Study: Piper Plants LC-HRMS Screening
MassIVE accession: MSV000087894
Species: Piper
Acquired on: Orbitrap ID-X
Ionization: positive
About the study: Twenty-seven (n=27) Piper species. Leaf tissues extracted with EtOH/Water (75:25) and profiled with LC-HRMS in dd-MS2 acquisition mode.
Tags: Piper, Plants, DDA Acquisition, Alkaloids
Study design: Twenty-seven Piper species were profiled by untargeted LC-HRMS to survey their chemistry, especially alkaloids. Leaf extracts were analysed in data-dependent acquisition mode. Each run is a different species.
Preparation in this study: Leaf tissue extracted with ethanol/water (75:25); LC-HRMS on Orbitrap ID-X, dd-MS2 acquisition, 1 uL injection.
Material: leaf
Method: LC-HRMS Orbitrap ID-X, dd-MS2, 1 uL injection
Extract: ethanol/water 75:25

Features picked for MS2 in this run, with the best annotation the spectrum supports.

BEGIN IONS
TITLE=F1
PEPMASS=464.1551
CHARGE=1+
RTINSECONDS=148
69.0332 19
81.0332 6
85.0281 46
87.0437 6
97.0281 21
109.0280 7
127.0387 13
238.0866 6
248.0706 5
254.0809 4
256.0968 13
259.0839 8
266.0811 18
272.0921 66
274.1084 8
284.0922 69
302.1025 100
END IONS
Ion formula C22H26NO10+; adduct and structure open.

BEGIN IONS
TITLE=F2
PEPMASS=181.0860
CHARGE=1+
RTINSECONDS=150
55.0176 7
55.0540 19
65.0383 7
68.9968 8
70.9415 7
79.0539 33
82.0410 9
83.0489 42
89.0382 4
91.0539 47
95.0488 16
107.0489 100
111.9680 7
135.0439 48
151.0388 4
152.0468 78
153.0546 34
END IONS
Ion C10H13O3+, likely [M+H]+ of C10H12O3; structure open.

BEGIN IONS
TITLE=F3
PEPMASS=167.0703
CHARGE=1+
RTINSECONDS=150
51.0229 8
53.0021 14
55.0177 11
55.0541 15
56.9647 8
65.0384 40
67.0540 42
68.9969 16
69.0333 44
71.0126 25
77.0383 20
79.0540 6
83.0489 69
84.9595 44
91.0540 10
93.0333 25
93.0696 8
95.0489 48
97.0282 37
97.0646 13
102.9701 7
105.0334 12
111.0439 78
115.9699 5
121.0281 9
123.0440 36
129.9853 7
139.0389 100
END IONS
Ion C9H11O3+, likely [M+H]+ of C9H10O3; structure open.

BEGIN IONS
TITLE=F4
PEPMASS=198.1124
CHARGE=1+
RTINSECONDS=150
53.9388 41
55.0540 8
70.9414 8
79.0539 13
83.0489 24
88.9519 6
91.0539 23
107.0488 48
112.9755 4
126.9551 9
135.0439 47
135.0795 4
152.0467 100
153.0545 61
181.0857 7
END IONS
Ion formula C10H16NO3+; adduct and structure open.

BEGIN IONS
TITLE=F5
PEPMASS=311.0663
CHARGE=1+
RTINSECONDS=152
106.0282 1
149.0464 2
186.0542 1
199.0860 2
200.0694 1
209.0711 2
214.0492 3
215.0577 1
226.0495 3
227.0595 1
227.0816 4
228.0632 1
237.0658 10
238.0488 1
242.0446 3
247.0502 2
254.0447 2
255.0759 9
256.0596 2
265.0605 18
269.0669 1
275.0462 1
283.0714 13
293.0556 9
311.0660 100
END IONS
Ion formula C16H11N2O5+; adduct and structure open.

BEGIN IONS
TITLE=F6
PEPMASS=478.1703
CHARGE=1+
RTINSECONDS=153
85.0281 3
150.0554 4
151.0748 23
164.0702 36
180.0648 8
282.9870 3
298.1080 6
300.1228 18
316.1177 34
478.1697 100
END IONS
Ion formula probably C23H28NO10+.

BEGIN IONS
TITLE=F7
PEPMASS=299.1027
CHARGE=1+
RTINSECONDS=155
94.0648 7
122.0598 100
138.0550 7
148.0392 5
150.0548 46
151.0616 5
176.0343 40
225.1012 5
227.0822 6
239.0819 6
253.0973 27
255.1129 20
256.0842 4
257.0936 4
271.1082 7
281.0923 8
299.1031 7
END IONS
Ion C16H15N2O4+, likely [M+H]+ of C16H14N2O4; structure open.

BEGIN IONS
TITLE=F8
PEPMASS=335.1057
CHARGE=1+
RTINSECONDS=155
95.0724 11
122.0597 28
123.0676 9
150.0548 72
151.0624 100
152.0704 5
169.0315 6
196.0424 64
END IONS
Level 4: C16H18N2O4S | [M+H]+.

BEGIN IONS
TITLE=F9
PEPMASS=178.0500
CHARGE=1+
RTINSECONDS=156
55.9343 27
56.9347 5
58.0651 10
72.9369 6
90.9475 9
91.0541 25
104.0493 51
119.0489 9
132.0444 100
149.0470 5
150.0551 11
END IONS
Ion formula C9H8NO3+; adduct and structure open.

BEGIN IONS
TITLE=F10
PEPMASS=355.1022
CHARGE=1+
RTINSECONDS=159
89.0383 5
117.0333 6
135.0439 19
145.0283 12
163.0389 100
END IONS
Level 2: Chlorogenic Acid | C16H18O9 | [M+H]+ | O=C(C=Cc1ccc(O)c(O)c1)OC1CC(O)(C(=O)O)CC(O)C1O Alternative with the same formula: Cryptochlorogenic acid (O=C(C=Cc1ccc(O)c(O)c1)OC1C(O)CC(O)(C(=O)O)CC1O).

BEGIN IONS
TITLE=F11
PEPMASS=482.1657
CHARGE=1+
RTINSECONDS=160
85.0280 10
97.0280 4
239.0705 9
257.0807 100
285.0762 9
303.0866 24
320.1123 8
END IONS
Ion formula C22H28NO11+; adduct and structure open.

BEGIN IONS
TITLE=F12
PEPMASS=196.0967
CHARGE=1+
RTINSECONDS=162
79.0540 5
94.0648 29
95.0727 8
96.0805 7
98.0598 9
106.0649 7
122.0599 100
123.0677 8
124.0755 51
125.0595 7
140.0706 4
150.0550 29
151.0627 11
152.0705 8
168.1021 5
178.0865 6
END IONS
Ion formula C10H14NO3+; adduct and structure open.
Chance of each structure for C10H13NO3 [M+H]+: 10% 1-ethoxy-6-methyl-1,3-dihydrofuro[3,4-c]pyridin-7-ol, CCOC1OCc2cnc(C)c(O)c21; 90% none of these

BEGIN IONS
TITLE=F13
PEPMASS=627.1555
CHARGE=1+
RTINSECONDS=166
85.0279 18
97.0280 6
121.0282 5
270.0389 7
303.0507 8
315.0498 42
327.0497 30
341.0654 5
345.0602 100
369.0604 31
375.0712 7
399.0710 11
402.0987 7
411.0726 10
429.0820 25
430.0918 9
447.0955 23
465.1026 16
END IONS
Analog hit: Vitexin 2''-O-beta-D-glucoside | O=c1cc(-c2ccc(O)cc2)oc2c(C3OC(CO)C(O)C(O)C3OC3OC(CO)C(O)C(O)C3O)c(O)cc(O)c12 | [M+H]+ | delta +31.9898 | +O2. Likely C27H30O17, observed as [M+H]+. Most simply two more oxygens, position undetermined. The formula is firmer than the structure.

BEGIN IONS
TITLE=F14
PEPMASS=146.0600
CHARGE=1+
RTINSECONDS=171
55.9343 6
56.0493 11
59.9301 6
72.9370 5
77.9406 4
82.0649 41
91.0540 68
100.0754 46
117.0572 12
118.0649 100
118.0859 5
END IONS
Ion formula C9H8NO+; adduct and structure open. Possibly formed in the source.

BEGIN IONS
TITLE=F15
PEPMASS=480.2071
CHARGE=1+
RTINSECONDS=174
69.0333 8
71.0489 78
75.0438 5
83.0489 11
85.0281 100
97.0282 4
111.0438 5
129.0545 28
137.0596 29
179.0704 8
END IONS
Level 2: Verbasoside | C20H30O12 | [M+NH4]+ | CC1OC(OC2C(O)C(CO)OC(OCCc3ccc(O)c(O)c3)C2O)C(O)C(O)C1O A positional isomer or stereoisomer could give the same spectrum.

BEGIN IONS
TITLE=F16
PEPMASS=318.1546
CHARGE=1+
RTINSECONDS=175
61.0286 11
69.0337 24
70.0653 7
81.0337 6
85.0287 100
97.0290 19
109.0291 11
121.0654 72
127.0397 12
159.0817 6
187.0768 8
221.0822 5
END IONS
Ion formula C14H24NO7+; adduct and structure open. Class: Organooxygen compounds.

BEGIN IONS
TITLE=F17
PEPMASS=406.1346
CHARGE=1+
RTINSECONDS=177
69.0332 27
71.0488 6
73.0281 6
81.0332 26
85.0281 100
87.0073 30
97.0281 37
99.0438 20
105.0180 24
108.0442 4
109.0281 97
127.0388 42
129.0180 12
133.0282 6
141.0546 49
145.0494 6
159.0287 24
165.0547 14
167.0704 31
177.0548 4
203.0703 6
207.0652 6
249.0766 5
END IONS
Ion C16H24NO11+, likely [M+NH4]+ of C16H20O11; structure open. Class: Organooxygen compounds.
Chance of each structure for C16H20O11 [M+NH4]+: 13% COc1cc(OC2OC(COC(=O)CC(=O)O)C(O)C(O)C2O)ccc1O (in silico); 87% none of these

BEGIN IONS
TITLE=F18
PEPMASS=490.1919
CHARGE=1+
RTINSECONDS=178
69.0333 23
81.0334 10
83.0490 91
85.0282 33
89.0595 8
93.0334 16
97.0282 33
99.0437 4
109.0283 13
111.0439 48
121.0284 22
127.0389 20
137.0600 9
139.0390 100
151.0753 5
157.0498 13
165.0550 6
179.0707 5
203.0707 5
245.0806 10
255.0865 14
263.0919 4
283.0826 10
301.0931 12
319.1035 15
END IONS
Ion C21H32NO12+, likely [M+NH4]+ of C21H28O12; structure open.

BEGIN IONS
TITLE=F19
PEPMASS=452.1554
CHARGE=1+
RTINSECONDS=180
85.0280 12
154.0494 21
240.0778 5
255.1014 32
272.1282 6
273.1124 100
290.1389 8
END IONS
The ion is best explained as C21H26NO10+.

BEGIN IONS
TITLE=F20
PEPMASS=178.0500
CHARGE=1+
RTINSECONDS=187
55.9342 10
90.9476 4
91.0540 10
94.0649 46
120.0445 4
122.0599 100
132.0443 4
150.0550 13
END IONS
Ion formula C9H8NO3+; adduct and structure open.

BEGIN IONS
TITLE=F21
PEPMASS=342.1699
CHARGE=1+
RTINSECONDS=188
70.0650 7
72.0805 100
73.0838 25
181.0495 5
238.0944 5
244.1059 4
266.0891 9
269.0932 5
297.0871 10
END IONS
Ion formula C20H24NO4+; adduct and structure open.

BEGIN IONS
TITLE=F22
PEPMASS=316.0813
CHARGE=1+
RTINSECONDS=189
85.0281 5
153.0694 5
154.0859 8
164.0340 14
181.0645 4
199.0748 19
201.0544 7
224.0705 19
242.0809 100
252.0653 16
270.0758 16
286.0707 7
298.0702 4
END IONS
Ion C16H14NO6+, likely [M+H]+ of C16H13NO6; structure open.
